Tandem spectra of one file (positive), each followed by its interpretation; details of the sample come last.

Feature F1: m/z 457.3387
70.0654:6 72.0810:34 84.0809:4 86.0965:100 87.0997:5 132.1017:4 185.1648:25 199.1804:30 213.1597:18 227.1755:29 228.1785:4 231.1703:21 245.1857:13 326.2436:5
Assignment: Ion C23H45N4O5+, likely [M+H]+ of C23H44N4O5; structure open. RT 174 s.
Peak formulas, by exact mass: m/z 326.2436 C17H32N3O3+; m/z 245.1857 C12H25N2O3+; m/z 231.1703 C11H23N2O3+; m/z 227.1755 C12H23N2O2+; m/z 213.1597 C11H21N2O2+; m/z 199.1804 C11H23N2O+; m/z 185.1648 C10H21N2O+; m/z 132.1017 C6H14NO2+; m/z 86.0965 C5H12N+; m/z 84.0809 C5H10N+; m/z 72.0810 C4H10N+; m/z 70.0654 C4H8N+

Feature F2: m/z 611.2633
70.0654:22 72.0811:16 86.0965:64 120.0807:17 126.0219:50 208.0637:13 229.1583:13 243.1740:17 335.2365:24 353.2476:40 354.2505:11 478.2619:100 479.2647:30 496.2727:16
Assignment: Ion C26H47N2O10S2+, likely [M+NH4]+ of C26H43NO10S2; structure open. Likely class: Steroids and steroid derivatives. RT 175 s.
Peak formulas, by exact mass: m/z 478.2619 C22H40NO10+; m/z 243.1740 C17H23O+; m/z 229.1583 C16H21O+; m/z 208.0637 C7H14NO4S+; m/z 126.0219 C2H8NO3S+; m/z 120.0807 C8H10N+; m/z 86.0965 C5H12N+; m/z 72.0811 C4H10N+; m/z 70.0654 C4H8N+
Candidates for C26H43NO10S2 [M+NH4]+, with the chance of each: 0.06 Taurocholenate sulfate, CC(C=CC(=O)NCCS(=O)(=O)O)C1CCC2C3C(O)CC4CC(OS(=O)(=O)O)CCC4(C)C3CC(O)C12C; 0.06 CC(CCC(=O)NCCS(=O)(=O)O)C1CCC2C3C(O)CC4CC(=O)CCC4(C)C3CC(OS(=O)(=O)O)C12C (in silico); 0.05 CC(CCC(=O)NCCS(=O)(=O)O)C1CCC2C3C(OS(=O)(=O)O)CC4CC(=O)CCC4(C)C3CC(O)C12C (in silico); 0.83 not listed

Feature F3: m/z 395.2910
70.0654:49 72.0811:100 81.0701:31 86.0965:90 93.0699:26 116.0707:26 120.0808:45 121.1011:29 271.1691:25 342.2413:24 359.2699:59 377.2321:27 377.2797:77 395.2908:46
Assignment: Ion C22H39N2O4+, likely [M+H]+ of C22H38N2O4; structure open. RT 177 s.
Peak formulas, by exact mass: m/z 395.2908 C22H39N2O4+ precursor; m/z 377.2797 C22H37N2O3+; m/z 359.2699 C22H35N2O2+; m/z 342.2413 C22H32NO2+; m/z 121.1011 C9H13+; m/z 120.0808 C8H10N+; m/z 116.0707 C5H10NO2+; m/z 93.0699 C7H9+; m/z 86.0965 C5H12N+; m/z 81.0701 C6H9+; m/z 72.0811 C4H10N+; m/z 70.0654 C4H8N+

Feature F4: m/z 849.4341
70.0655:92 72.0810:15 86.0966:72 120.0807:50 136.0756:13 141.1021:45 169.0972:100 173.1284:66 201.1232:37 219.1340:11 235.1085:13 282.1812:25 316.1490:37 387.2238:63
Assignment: The ion is C39H61N8O13+. Likely class: Polypeptides. RT 178 s.
Peak formulas, by exact mass: m/z 282.1812 C14H24N3O3+; m/z 235.1085 C12H15N2O3+; m/z 219.1340 C9H19N2O4+; m/z 201.1232 C9H17N2O3+; m/z 173.1284 C8H17N2O2+; m/z 169.0972 C8H13N2O2+; m/z 141.1021 C7H13N2O+; m/z 136.0756 C8H10NO+; m/z 120.0807 C8H10N+; m/z 86.0966 C5H12N+; m/z 72.0810 C4H10N+; m/z 70.0655 C4H8N+

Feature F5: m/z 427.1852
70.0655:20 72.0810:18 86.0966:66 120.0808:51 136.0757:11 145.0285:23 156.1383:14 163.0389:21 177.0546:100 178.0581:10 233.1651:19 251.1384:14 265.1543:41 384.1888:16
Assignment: Ion C23H27N2O6+, likely [M+H]+ of C23H26N2O6; structure open. RT 178 s.
Peak formulas, by exact mass: m/z 265.1543 C14H21N2O3+; m/z 251.1384 C13H19N2O3+; m/z 233.1651 C14H21N2O+; m/z 177.0546 C10H9O3+; m/z 163.0389 C9H7O3+; m/z 156.1383 C9H18NO+; m/z 145.0285 C9H5O2+; m/z 136.0757 C8H10NO+; m/z 120.0808 C8H10N+; m/z 86.0966 C5H12N+; m/z 72.0810 C4H10N+; m/z 70.0655 C4H8N+
Candidates for C23H26N2O6 [M+H]+, with the chance of each: 0.15 COc1cc(C=CC(=O)NCCCCNC(=O)C=Cc2ccc(O)c(O)c2)ccc1O (in silico); 0.85 not listed

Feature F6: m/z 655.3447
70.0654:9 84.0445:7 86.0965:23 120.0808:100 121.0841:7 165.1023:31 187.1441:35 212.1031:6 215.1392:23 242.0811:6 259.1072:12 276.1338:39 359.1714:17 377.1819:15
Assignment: Ion C33H47N6O8+, likely [M+H]+ of C33H46N6O8; structure open. Likely class: Carboxylic acids and derivatives. RT 179 s.
Peak formulas, by exact mass: m/z 377.1819 C18H25N4O5+; m/z 276.1338 C14H18N3O3+; m/z 259.1072 C14H15N2O3+; m/z 242.0811 C14H12NO3+; m/z 215.1392 C10H19N2O3+; m/z 212.1031 C9H14N3O3+; m/z 187.1441 C9H19N2O2+; m/z 165.1023 C9H13N2O+; m/z 120.0808 C8H10N+; m/z 86.0965 C5H12N+; m/z 84.0445 C4H6NO+; m/z 70.0654 C4H8N+
Candidates for C33H46N6O8 [M+H]+, with the chance of each: 0.13 CCC(C)C(NC(=O)C(NC(=O)C(CCC(N)=O)NC(=O)C(N)Cc1ccccc1)C(C)O)C(=O)NC(Cc1ccccc1)C(=O)O (in silico); 0.08 CC(C)CC(NC(=O)C(NC(=O)C(CCC(N)=O)NC(=O)C(N)Cc1ccccc1)C(C)O)C(=O)NC(Cc1ccccc1)C(=O)O (in silico); 0.79 not listed

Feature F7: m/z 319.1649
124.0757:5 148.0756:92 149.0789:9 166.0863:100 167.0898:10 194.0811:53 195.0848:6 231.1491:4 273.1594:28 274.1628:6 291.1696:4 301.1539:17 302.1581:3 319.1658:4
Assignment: Ion C17H23N2O4+, likely [M+H]+ of C17H22N2O4; structure open. RT 179 s.
Peak formulas, by exact mass: m/z 319.1658 C17H23N2O4+ precursor; m/z 301.1539 C17H21N2O3+; m/z 291.1696 C16H23N2O3+; m/z 273.1594 C16H21N2O2+; m/z 231.1491 C14H19N2O+; m/z 194.0811 C10H12NO3+; m/z 166.0863 C9H12NO2+; m/z 148.0756 C9H10NO+; m/z 124.0757 C7H10NO+

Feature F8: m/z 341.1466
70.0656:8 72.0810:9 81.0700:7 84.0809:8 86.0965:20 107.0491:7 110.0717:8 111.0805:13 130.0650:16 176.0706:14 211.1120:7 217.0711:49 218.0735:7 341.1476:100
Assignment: The ion is C17H22N2NaO4+. This ion alone may not settle the call. RT 179 s.
Peak formulas, by exact mass: m/z 341.1476 C17H22N2NaO4+ precursor; m/z 217.0711 C10H12NNaO3+•; m/z 211.1120 C15H15O+; m/z 176.0706 C10H10NO2+; m/z 130.0650 C9H8N+; m/z 111.0805 C7H11O+; m/z 107.0491 C7H7O+; m/z 86.0965 C5H12N+; m/z 84.0809 C5H10N+; m/z 81.0700 C6H9+; m/z 72.0810 C4H10N+; m/z 70.0656 C4H8N+

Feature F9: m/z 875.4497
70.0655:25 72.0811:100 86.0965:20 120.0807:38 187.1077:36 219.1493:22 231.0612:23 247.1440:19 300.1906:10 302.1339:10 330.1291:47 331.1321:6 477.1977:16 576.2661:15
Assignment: Ion C41H63N8O13+, likely [M+H]+ of C41H62N8O13; structure open. RT 180 s.
Peak formulas, by exact mass: m/z 302.1339 C12H20N3O6+; m/z 247.1440 C14H19N2O2+; m/z 219.1493 C13H19N2O+; m/z 187.1077 C8H15N2O3+; m/z 120.0807 C8H10N+; m/z 86.0965 C5H12N+; m/z 72.0811 C4H10N+; m/z 70.0655 C4H8N+

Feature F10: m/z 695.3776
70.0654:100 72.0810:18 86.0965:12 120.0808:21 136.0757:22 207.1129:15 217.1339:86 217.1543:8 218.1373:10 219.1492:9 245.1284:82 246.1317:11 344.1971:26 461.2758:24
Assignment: Ion C36H51N6O8+, likely [M+H]+ of C36H50N6O8; structure open. RT 180 s.
Peak formulas, by exact mass: m/z 461.2758 C24H37N4O5+; m/z 344.1971 C19H26N3O3+; m/z 245.1284 C14H17N2O2+; m/z 219.1492 C13H19N2O+; m/z 217.1543 C10H21N2O3+; m/z 217.1339 C13H17N2O+; m/z 207.1129 C11H15N2O2+; m/z 136.0757 C8H10NO+; m/z 120.0808 C8H10N+; m/z 86.0965 C5H12N+; m/z 72.0810 C4H10N+; m/z 70.0654 C4H8N+
Candidates for C36H50N6O8 [M+H]+, with the chance of each: 0.23 CC(NC(=O)C(N)Cc1ccc(O)cc1)C(=O)N1CCCC1C(=O)NC(Cc1ccccc1)C(=O)NC(C(=O)NC(C(=O)O)C(C)C)C(C)C (in silico); 0.77 not listed

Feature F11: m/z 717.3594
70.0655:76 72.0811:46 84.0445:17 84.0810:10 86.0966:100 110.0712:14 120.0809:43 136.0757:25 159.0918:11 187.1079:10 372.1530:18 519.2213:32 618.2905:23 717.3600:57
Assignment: Ion C36H50N6NaO8+, likely [M+Na]+ of C36H50N6O8; structure open. Likely class: Polypeptides. This ion alone may not settle the call. RT 180 s.
Peak formulas, by exact mass: m/z 717.3600 C36H50N6NaO8+ precursor; m/z 187.1079 C8H15N2O3+; m/z 159.0918 C10H11N2+; m/z 136.0757 C8H10NO+; m/z 120.0809 C8H10N+; m/z 110.0712 C5H8N3+; m/z 86.0966 C5H12N+; m/z 84.0810 C5H10N+; m/z 84.0445 C4H6NO+; m/z 72.0811 C4H10N+; m/z 70.0655 C4H8N+

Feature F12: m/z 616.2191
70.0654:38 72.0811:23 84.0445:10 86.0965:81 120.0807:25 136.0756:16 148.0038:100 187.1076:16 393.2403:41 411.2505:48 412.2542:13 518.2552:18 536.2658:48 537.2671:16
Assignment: Ion C26H43NNaO10S2+, likely [M+Na]+ of C26H43NO10S2; structure open. Likely class: Steroids and steroid derivatives. RT 181 s.
Peak formulas, by exact mass: m/z 536.2658 C26H43NNaO7S+; m/z 518.2552 C26H41NNaO6S+; m/z 411.2505 C24H36NaO4+; m/z 136.0756 C8H10NO+; m/z 120.0807 C8H10N+; m/z 86.0965 C5H12N+; m/z 84.0445 C4H6NO+; m/z 72.0811 C4H10N+; m/z 70.0654 C4H8N+
Candidates for C26H43NO10S2 [M+Na]+, with the chance of each: 0.07 CC(CCC(=O)NCCS(=O)(=O)O)C1CCC2C3C(=O)CC4CC(OS(=O)(=O)O)CCC4(C)C3CC(O)C12C (in silico); 0.04 CC(CCC(=O)NCCS(=O)(=O)O)C1CCC2C3C(OS(=O)(=O)O)CC4CC(=O)CCC4(C)C3CC(O)C12C (in silico); 0.89 not listed

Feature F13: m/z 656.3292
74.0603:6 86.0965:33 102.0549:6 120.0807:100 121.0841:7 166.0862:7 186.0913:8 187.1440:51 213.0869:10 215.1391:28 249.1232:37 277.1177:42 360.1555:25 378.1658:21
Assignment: Ion C33H46N5O9+, likely [M+H]+ of C33H45N5O9; structure open. Likely class: Carboxylic acids and derivatives. RT 182 s.
Peak formulas, by exact mass: m/z 378.1658 C18H24N3O6+; m/z 360.1555 C18H22N3O5+; m/z 277.1177 C14H17N2O4+; m/z 249.1232 C13H17N2O3+; m/z 215.1391 C10H19N2O3+; m/z 213.0869 C9H13N2O4+; m/z 187.1440 C9H19N2O2+; m/z 186.0913 C12H12NO+; m/z 166.0862 C9H12NO2+; m/z 120.0807 C8H10N+; m/z 102.0549 C4H8NO2+; m/z 86.0965 C5H12N+; m/z 74.0603 C3H8NO+
Candidates for C33H45N5O9 [M+H]+, with the chance of each: 0.07 CCC(C)C(NC(=O)C(NC(=O)C(CCC(=O)O)NC(=O)C(N)Cc1ccccc1)C(C)O)C(=O)NC(Cc1ccccc1)C(=O)O (in silico); 0.06 CC(C)CC(NC(=O)C(NC(=O)C(CCC(=O)O)NC(=O)C(N)Cc1ccccc1)C(C)O)C(=O)NC(Cc1ccccc1)C(=O)O (in silico); 0.87 not listed

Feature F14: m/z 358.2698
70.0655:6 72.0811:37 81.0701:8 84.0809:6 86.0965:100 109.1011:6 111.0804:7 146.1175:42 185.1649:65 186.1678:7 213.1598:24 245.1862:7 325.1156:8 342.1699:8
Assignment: Ion C18H36N3O4+, likely [M+H]+ of C18H35N3O4; structure open. Likely class: Polypeptides. RT 183 s.
Peak formulas, by exact mass: m/z 245.1862 C12H25N2O3+; m/z 213.1598 C11H21N2O2+; m/z 185.1649 C10H21N2O+; m/z 146.1175 C7H16NO2+; m/z 111.0804 C7H11O+; m/z 109.1011 C8H13+; m/z 86.0965 C5H12N+; m/z 84.0809 C5H10N+; m/z 81.0701 C6H9+; m/z 72.0811 C4H10N+; m/z 70.0655 C4H8N+

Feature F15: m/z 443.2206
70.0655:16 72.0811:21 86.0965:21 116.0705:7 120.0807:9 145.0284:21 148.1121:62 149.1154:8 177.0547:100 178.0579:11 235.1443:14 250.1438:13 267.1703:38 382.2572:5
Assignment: The ion is C24H31N2O6+. Likely class: Cinnamic acids and derivatives. RT 183 s.
Peak formulas, by exact mass: m/z 267.1703 C14H23N2O3+; m/z 250.1438 C14H20NO3+; m/z 235.1443 C13H19N2O2+; m/z 177.0547 C10H9O3+; m/z 148.1121 C10H14N+; m/z 145.0284 C9H5O2+; m/z 120.0807 C8H10N+; m/z 116.0705 C5H10NO2+; m/z 86.0965 C5H12N+; m/z 72.0811 C4H10N+; m/z 70.0655 C4H8N+

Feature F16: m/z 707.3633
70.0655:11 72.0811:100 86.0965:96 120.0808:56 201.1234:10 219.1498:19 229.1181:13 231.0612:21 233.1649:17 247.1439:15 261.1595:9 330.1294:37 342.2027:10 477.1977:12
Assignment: Ion C33H51N6O11+, likely [M+H]+ of C33H50N6O11; structure open. RT 183 s.
Peak formulas, by exact mass: m/z 477.1977 C22H29N4O8+; m/z 342.2027 C16H28N3O5+; m/z 261.1595 C15H21N2O2+; m/z 247.1439 C14H19N2O2+; m/z 233.1649 C14H21N2O+; m/z 229.1181 C10H17N2O4+; m/z 219.1498 C13H19N2O+; m/z 201.1234 C9H17N2O3+; m/z 120.0808 C8H10N+; m/z 86.0965 C5H12N+; m/z 72.0811 C4H10N+; m/z 70.0655 C4H8N+

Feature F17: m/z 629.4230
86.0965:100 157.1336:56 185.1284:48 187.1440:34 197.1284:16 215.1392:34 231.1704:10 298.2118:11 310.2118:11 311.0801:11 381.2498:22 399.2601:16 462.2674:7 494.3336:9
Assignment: Ion C30H57N6O8+, likely [M+H]+ of C30H56N6O8; structure open. RT 184 s.
Peak formulas, by exact mass: m/z 494.3336 C25H44N5O5+; m/z 399.2601 C19H35N4O5+; m/z 310.2118 C16H28N3O3+; m/z 298.2118 C15H28N3O3+; m/z 231.1704 C11H23N2O3+; m/z 215.1392 C10H19N2O3+; m/z 197.1284 C10H17N2O2+; m/z 187.1440 C9H19N2O2+; m/z 185.1284 C9H17N2O2+; m/z 157.1336 C8H17N2O+; m/z 86.0965 C5H12N+

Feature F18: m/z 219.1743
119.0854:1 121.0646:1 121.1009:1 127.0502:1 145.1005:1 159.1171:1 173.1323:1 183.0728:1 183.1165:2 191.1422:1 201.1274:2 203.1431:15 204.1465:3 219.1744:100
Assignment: The ion is C15H23O+. RT 185 s.
Peak formulas, by exact mass: m/z 219.1744 C15H23O+ precursor; m/z 203.1431 C14H19O+; m/z 191.1422 C13H19O+; m/z 173.1323 C13H17+; m/z 159.1171 C12H15+; m/z 145.1005 C11H13+; m/z 121.1009 C9H13+; m/z 121.0646 C8H9O+; m/z 119.0854 C9H11+

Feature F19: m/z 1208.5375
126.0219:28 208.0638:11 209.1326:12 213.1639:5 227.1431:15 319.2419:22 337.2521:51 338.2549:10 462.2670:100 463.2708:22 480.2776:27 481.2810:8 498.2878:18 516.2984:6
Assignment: No confident match or formula. RT 186 s.

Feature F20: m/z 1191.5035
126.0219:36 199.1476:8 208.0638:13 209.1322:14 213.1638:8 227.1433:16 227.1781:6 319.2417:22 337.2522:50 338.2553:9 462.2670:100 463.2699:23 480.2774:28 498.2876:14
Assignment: Unknown. RT 187 s.

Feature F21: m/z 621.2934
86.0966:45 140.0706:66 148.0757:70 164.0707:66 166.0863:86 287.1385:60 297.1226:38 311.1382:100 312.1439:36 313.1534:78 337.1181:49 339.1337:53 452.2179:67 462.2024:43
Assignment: Ion C33H41N4O8+, likely [M+H]+ of C33H40N4O8; structure open. RT 190 s.
Peak formulas, by exact mass: m/z 462.2024 C26H28N3O5+; m/z 452.2179 C25H30N3O5+; m/z 339.1337 C19H19N2O4+; m/z 337.1181 C19H17N2O4+; m/z 313.1534 C18H21N2O3+; m/z 311.1382 C18H19N2O3+; m/z 297.1226 C17H17N2O3+; m/z 287.1385 C16H19N2O3+; m/z 166.0863 C9H12NO2+; m/z 164.0707 C9H10NO2+; m/z 148.0757 C9H10NO+; m/z 140.0706 C7H10NO2+; m/z 86.0966 C5H12N+

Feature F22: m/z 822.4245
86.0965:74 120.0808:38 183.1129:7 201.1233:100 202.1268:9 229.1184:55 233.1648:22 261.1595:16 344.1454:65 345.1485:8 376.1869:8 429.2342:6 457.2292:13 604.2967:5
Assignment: Ion C38H60N7O13+, likely [M+H]+ of C38H59N7O13; structure open. RT 192 s.
Peak formulas, by exact mass: m/z 261.1595 C15H21N2O2+; m/z 233.1648 C14H21N2O+; m/z 201.1233 C9H17N2O3+; m/z 183.1129 C9H15N2O2+; m/z 120.0808 C8H10N+; m/z 86.0965 C5H12N+

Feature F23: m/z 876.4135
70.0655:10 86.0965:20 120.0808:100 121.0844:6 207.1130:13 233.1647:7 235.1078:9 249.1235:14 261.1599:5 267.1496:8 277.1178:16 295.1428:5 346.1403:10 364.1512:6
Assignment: The ion is C44H58N7O12+. RT 193 s.
Peak formulas, by exact mass: m/z 277.1178 C14H17N2O4+; m/z 267.1496 C17H19N2O+; m/z 261.1599 C15H21N2O2+; m/z 249.1235 C13H17N2O3+; m/z 235.1078 C12H15N2O3+; m/z 233.1647 C14H21N2O+; m/z 207.1130 C11H15N2O2+; m/z 120.0808 C8H10N+; m/z 86.0965 C5H12N+; m/z 70.0655 C4H8N+

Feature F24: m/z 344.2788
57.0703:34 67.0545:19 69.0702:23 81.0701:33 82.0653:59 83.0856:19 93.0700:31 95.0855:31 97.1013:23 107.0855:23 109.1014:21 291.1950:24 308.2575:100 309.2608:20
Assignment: The ion is C19H38NO4+. RT 197 s.
Peak formulas, by exact mass: m/z 308.2575 C19H34NO2+; m/z 109.1014 C8H13+; m/z 107.0855 C8H11+; m/z 97.1013 C7H13+; m/z 95.0855 C7H11+; m/z 93.0700 C7H9+; m/z 83.0856 C6H11+; m/z 82.0653 C5H8N+; m/z 81.0701 C6H9+; m/z 69.0702 C5H9+; m/z 67.0545 C5H7+; m/z 57.0703 C4H9+

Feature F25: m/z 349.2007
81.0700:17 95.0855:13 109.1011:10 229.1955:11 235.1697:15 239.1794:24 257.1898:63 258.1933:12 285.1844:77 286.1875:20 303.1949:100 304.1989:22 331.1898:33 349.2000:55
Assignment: The ion is C20H29O5+. RT 200 s.
Peak formulas, by exact mass: m/z 349.2000 C20H29O5+ precursor; m/z 331.1898 C20H27O4+; m/z 303.1949 C19H27O3+; m/z 285.1844 C19H25O2+; m/z 257.1898 C18H25O+; m/z 239.1794 C18H23+; m/z 235.1697 C15H23O2+; m/z 229.1955 C17H25+; m/z 109.1011 C8H13+; m/z 95.0855 C7H11+; m/z 81.0700 C6H9+

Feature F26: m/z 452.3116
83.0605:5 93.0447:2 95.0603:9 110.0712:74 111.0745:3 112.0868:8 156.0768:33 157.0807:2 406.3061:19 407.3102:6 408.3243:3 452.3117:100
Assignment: Ion C24H42N3O5+, likely [M+H]+ of C24H41N3O5; structure open. Likely class: Carboxylic acids and derivatives. RT 202 s.
Peak formulas, by exact mass: m/z 452.3117 C24H42N3O5+ precursor; m/z 406.3061 C23H40N3O3+; m/z 156.0768 C6H10N3O2+; m/z 112.0868 C5H10N3+; m/z 110.0712 C5H8N3+; m/z 95.0603 C5H7N2+; m/z 83.0605 C4H7N2+
Candidates for C24H41N3O5 [M+H]+, with the chance of each: 0.09 O=C(O)CCCCCCCCCCCCCCCCC(=O)NC(Cc1cnc[nH]1)C(=O)O (in silico); 0.05 O=C(CCCCCCCC1OC1CCCCCCCCO)NC(Cc1cnc[nH]1)C(=O)O (in silico); 0.86 not listed

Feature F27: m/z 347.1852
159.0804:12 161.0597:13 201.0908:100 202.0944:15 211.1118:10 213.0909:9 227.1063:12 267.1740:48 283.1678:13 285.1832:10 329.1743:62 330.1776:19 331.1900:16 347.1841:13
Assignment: The ion is C20H27O5+. RT 203 s.
Peak formulas, by exact mass: m/z 347.1841 C20H27O5+ precursor; m/z 329.1743 C20H25O4+; m/z 285.1832 C19H25O2+; m/z 283.1678 C19H23O2+; m/z 267.1740 C19H23O+; m/z 227.1063 C15H15O2+; m/z 213.0909 C14H13O2+; m/z 211.1118 C15H15O+; m/z 201.0908 C13H13O2+; m/z 161.0597 C10H9O2+; m/z 159.0804 C11H11O+

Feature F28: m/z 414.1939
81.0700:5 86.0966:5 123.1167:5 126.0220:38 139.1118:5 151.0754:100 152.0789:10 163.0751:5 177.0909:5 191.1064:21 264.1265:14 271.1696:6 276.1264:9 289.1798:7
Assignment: Ion C20H32NO6S+, likely [M+H]+ of C20H31NO6S; structure open. Likely class: Benzopyrans. RT 203 s.
Peak formulas, by exact mass: m/z 289.1798 C18H25O3+; m/z 276.1264 C12H22NO4S+; m/z 271.1696 C18H23O2+; m/z 264.1265 C11H22NO4S+; m/z 191.1064 C12H15O2+; m/z 177.0909 C11H13O2+; m/z 163.0751 C10H11O2+; m/z 151.0754 C9H11O2+; m/z 139.1118 C9H15O+; m/z 126.0220 C2H8NO3S+; m/z 123.1167 C9H15+; m/z 86.0966 C5H12N+; m/z 81.0700 C6H9+
Candidates for C20H31NO6S [M+H]+, with the chance of each: 0.21 Cc1c(O)cc2c(c1C)OC(C)(CCCC(C)C(=O)NCCS(=O)(=O)O)CC2 (in silico); 0.79 not listed

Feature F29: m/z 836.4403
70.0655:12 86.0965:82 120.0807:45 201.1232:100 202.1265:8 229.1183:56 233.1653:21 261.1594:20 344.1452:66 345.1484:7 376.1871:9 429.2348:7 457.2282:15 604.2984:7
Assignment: Ion C39H62N7O13+, likely [M+H]+ of C39H61N7O13; structure open. RT 204 s.
Peak formulas, by exact mass: m/z 261.1594 C15H21N2O2+; m/z 233.1653 C14H21N2O+; m/z 201.1232 C9H17N2O3+; m/z 120.0807 C8H10N+; m/z 86.0965 C5H12N+; m/z 70.0655 C4H8N+

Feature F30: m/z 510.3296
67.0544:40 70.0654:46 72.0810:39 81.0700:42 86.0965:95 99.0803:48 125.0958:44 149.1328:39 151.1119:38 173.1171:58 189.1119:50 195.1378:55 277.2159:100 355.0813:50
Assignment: The ion is C24H48NO10+. RT 206 s.
Peak formulas, by exact mass: m/z 277.2159 C18H29O2+; m/z 195.1378 C12H19O2+; m/z 189.1119 C9H17O4+; m/z 173.1171 C9H17O3+; m/z 151.1119 C10H15O+; m/z 149.1328 C11H17+; m/z 125.0958 C8H13O+; m/z 99.0803 C6H11O+; m/z 81.0700 C6H9+; m/z 67.0544 C5H7+

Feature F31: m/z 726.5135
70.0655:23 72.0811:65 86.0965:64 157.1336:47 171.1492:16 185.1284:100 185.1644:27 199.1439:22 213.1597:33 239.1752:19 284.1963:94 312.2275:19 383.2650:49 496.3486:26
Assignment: Ion C36H68N7O8+, likely [M+H]+ of C36H67N7O8; structure open. Likely class: Carboxylic acids and derivatives. RT 206 s.
Peak formulas, by exact mass: m/z 496.3486 C25H46N5O5+; m/z 312.2275 C16H30N3O3+; m/z 284.1963 C14H26N3O3+; m/z 239.1752 C13H23N2O2+; m/z 213.1597 C11H21N2O2+; m/z 199.1439 C10H19N2O2+; m/z 185.1644 C10H21N2O+; m/z 185.1284 C9H17N2O2+; m/z 171.1492 C9H19N2O+; m/z 157.1336 C8H17N2O+; m/z 86.0965 C5H12N+; m/z 72.0811 C4H10N+; m/z 70.0655 C4H8N+

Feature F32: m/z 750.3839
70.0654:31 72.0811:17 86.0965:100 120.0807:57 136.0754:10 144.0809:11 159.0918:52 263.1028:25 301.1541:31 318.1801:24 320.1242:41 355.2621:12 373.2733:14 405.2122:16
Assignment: Ion C38H52N7O9+, likely [M+H]+ of C38H51N7O9; structure open. Likely class: Polypeptides. RT 207 s.
Peak formulas, by exact mass: m/z 318.1801 C17H24N3O3+; m/z 301.1541 C17H21N2O3+; m/z 159.0918 C10H11N2+; m/z 144.0809 C10H10N+; m/z 136.0754 C8H10NO+; m/z 120.0807 C8H10N+; m/z 86.0965 C5H12N+; m/z 72.0811 C4H10N+; m/z 70.0654 C4H8N+

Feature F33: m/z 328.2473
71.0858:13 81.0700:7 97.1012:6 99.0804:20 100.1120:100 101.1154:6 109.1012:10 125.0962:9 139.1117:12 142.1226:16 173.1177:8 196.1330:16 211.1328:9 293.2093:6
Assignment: The ion is C18H34NO4+. RT 207 s.
Peak formulas, by exact mass: m/z 211.1328 C12H19O3+; m/z 196.1330 C11H18NO2+; m/z 173.1177 C9H17O3+; m/z 142.1226 C8H16NO+; m/z 139.1117 C9H15O+; m/z 125.0962 C8H13O+; m/z 109.1012 C8H13+; m/z 100.1120 C6H14N+; m/z 99.0804 C6H11O+; m/z 97.1012 C7H13+; m/z 81.0700 C6H9+; m/z 71.0858 C5H11+

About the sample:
Sample origin: Mus musculus
MS platform: Q Exactive
Preparation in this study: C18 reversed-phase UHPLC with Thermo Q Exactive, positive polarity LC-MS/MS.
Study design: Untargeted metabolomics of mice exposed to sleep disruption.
Treatment: sleep disruption (group not specified)
Strain: C57BL/6N
Method: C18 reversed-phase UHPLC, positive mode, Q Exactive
Study: ONR MouseStudy
Keywords: Sleep disruption
Repository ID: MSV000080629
